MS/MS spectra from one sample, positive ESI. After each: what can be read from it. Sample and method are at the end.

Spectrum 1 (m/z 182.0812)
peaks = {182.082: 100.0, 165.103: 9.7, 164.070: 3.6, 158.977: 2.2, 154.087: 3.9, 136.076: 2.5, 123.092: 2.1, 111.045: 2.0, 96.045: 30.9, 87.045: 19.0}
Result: Composition C9H12NO3+; not identified further. Eluted at 157 s.
Assigned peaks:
  87.045 C4H7O2+
  96.045 C5H6NO+
  111.045 C6H7O2+
  136.076 C8H10NO+
  154.087 C8H12NO2+
  164.070 C9H10NO2+
  182.082 C9H12NO3+ precursor

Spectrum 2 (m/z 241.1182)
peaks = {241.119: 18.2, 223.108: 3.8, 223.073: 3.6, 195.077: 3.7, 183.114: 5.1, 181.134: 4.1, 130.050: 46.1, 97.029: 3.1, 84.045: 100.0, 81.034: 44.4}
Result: C11H17N2O4+; most likely C11H16N2O4 as [M+H]+. No structure assigned. Likely class: Carboxylic acids and derivatives. Eluted at 156 s.
Assigned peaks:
  81.034 C5H5O+
  84.045 C4H6NO+
  130.050 C5H8NO3+
  183.114 C9H15N2O2+
  241.119 C11H17N2O4+ precursor

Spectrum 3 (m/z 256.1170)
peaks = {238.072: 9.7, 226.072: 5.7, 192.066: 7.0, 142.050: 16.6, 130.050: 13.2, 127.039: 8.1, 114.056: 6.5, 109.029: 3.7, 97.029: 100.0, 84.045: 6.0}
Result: Composition C12H18NO5+; not identified further. Eluted at 156 s.
Assigned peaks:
  84.045 C4H6NO+
  97.029 C5H5O2+
  114.056 C5H8NO2+
  127.039 C6H7O3+
  130.050 C5H8NO3+
  142.050 C6H8NO3+
  192.066 C10H10NO3+
  226.072 C10H12NO5+

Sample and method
Source given for the study: cereal vinegar sediment (food)
MS platform: Q Exactive HF-X
This injection: material: cereal vinegar sediment; extract: 80% methanol; method: positive mode, HSS T3, Q Exactive HF-X
Dataset: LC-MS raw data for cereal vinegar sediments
